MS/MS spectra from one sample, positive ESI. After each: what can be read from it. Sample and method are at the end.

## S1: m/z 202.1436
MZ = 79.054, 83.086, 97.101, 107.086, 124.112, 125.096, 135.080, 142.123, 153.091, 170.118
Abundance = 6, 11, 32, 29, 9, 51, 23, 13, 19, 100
label = C6H7+ (loss of C4H13NO3), C6H11+ (loss of C4H9NO3), C7H13+ (loss of C3H7NO3), C8H11+ (loss of C2H9NO3), C8H14N+ (loss of C2H6O3), C8H13O+ (loss of C2H7NO2), C9H11O+ (loss of CH9NO2), C8H16NO+ (loss of C2H4O2), C9H13O2+ (loss of CH7NO), C9H16NO2+ (loss of CH4O)
-> Ion formula C10H20NO3+; adduct and structure open. Class: Fatty Acyls. Confidence 1.00. Retention time: 5.6 min.

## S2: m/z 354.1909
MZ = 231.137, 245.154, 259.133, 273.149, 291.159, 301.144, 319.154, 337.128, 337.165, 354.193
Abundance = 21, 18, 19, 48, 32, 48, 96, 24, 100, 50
label = C15H19O2+ (loss of C3H9NO4), C16H21O2+ (loss of C2H7NO4), C16H19O3+ (loss of C2H9NO3), C17H21O3+ (loss of CH7NO3), C17H23O4+ (loss of CH5NO2), C18H21O4+ (loss of 2 H2O + NH3), C18H23O5+ (loss of H2O + NH3), -, C18H25O6+ (loss of NH3), C18H28NO6+ (precursor)
-> Ion formula C18H28NO6+; adduct and structure open. Confidence 1.00. Retention time: 5.7 min.

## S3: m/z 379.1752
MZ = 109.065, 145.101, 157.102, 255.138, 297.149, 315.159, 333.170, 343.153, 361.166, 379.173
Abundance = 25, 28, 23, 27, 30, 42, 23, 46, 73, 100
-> Unknown. Retention time: 5.8 min.

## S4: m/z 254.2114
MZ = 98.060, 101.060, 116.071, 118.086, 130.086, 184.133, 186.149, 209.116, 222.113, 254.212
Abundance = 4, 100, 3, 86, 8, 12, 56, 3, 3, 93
label = C5H8NO+ (loss of C10H20O), C5H9O2+ (loss of C10H19N), -, C5H12NO2+ (loss of C10H16), C6H12NO2+ (loss of C9H16), C10H18NO2+ (loss of C5H10), C10H20NO2+ (loss of C5H8), -, -, C15H28NO2+ (precursor)
-> Ion formula C15H28NO2+; adduct and structure open. Confidence 1.00. Retention time: 5.9 min.

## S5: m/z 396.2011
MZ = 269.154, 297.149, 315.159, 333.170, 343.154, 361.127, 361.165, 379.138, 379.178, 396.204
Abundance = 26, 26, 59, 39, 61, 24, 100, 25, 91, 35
label = C18H21O2+ (loss of C2H9NO5), C19H21O3+ (loss of CH9NO4), C19H23O4+ (loss of CH7NO3), C19H25O5+ (loss of CH5NO2), C20H23O5+ (loss of 2 H2O + NH3), -, C20H25O6+ (loss of H2O + NH3), -, -, C20H30NO7+ (precursor)
-> C20H30NO7+; most likely C20H26O7 as [M+NH4]+. No structure assigned. Confidence 0.94. Retention time: 5.9 min.

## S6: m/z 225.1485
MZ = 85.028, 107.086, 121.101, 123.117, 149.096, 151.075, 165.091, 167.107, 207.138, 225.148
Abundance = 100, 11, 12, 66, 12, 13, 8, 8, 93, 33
label = C4H5O2+ (loss of C9H16O), C8H11+ (loss of C5H10O3), C9H13+ (loss of C4H8O3), C9H15+ (loss of C4H6O3), C10H13O+ (loss of C3H8O2), C9H11O2+ (loss of C4H10O), C10H13O2+ (loss of C3H8O), C10H15O2+ (loss of C3H6O), C13H19O2+ (loss of H2O), C13H21O3+ (precursor)
-> Ion formula C13H21O3+; adduct and structure open. Confidence 1.00. Retention time: 5.9 min.

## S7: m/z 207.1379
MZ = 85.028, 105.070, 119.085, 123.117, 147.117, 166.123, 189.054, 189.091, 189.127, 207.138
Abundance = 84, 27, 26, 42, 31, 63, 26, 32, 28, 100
label = C4H5O2+ (loss of C9H14), C8H9+ (loss of C5H10O2), C9H11+ (loss of C4H8O2), C9H15+ (loss of C4H4O2), C11H15+ (loss of C2H4O2), -, -, -, C13H17O+ (loss of H2O), C13H19O2+ (precursor)
-> Ion formula C13H19O2+; adduct and structure open. Confidence 0.99. Retention time: 6.0 min.

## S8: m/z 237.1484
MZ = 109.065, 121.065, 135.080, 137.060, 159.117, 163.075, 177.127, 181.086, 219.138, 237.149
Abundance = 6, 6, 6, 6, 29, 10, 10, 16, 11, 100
label = C7H9O+ (loss of C7H12O2), C8H9O+ (loss of C6H12O2), C9H11O+ (loss of C5H10O2), C8H9O2+ (loss of C6H12O), C12H15+ (loss of C2H6O3), C10H11O2+ (loss of C4H10O), C12H17O+ (loss of C2H4O2), C10H13O3+ (loss of C4H8), C14H19O2+ (loss of H2O), C14H21O3+ (precursor)
-> C14H21O3+; most likely C14H20O3 as [M+H]+. No structure assigned. Confidence 0.90. Retention time: 6.1 min.

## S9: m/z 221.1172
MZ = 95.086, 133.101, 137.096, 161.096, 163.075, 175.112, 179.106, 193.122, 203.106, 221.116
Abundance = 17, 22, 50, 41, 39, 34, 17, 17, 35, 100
label = C7H11+ (loss of C6H6O3), C10H13+ (loss of C3H4O3), C9H13O+ (loss of C4H4O2), C11H13O+ (loss of C2H4O2), C10H11O2+ (loss of C3H6O), C12H15O+ (loss of CH2O2), C11H15O2+ (loss of C2H2O), C12H17O2+ (loss of CO), C13H15O2+ (loss of H2O), C13H17O3+ (precursor)
-> Ion formula C13H17O3+; adduct and structure open. Confidence 1.00. Retention time: 6.2 min.

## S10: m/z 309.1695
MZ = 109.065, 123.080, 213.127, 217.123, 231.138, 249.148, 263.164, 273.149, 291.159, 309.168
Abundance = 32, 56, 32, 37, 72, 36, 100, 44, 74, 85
label = C7H9O+, C8H11O+ (loss of C9H14O4), C15H17O+ (loss of C2H8O4), C14H17O2+ (loss of C3H8O3), C15H19O2+ (loss of C2H6O3), C15H21O3+ (loss of C2H4O2), C16H23O3+ (loss of CH2O2), C17H21O3+ (loss of 2 H2O), C17H23O4+ (loss of H2O), C17H25O5+ (precursor)
-> Ion formula C17H25O5+; adduct and structure open. Confidence 0.99. Retention time: 6.2 min.

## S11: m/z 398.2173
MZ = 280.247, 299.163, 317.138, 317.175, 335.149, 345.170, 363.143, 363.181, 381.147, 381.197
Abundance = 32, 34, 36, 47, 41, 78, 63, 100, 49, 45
label = -, C19H23O3+ (loss of CH9NO4), C18H21O5+ (loss of C2H11NO2), C19H25O4+ (loss of CH7NO3), C18H23O6+ (loss of C2H9NO), C20H25O5+ (loss of 2 H2O + NH3), -, C20H27O6+ (loss of H2O + NH3), -, -
-> Ion formula C20H32NO7+; adduct and structure open. Confidence 1.00. Retention time: 6.2 min.

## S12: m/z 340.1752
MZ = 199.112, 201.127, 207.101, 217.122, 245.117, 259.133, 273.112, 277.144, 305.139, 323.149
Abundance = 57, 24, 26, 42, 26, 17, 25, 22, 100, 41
label = C14H15O+ (loss of C3H11NO5), C14H17O+ (loss of C3H9NO5), C12H15O3+ (loss of C5H11NO3), C14H17O2+ (loss of C3H9NO4), C15H17O3+ (loss of C2H9NO3), C16H19O3+ (loss of CH7NO3), C16H17O4+ (loss of CH9NO2), C16H21O4+ (loss of CH5NO2), C17H21O5+ (loss of H2O + NH3), C17H23O6+ (loss of NH3)
-> Ion formula C17H26NO6+; adduct and structure open. Confidence 1.00. Retention time: 6.3 min.

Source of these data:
Source given for the study: environmental samples
Instrument: Q Exactive
Preparation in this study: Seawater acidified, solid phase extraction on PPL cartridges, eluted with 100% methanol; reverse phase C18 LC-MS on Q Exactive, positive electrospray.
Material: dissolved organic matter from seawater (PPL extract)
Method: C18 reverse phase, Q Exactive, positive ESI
Extract: solid phase extraction (PPL), methanol
Dataset: Lab ETNP 2017 and 2018
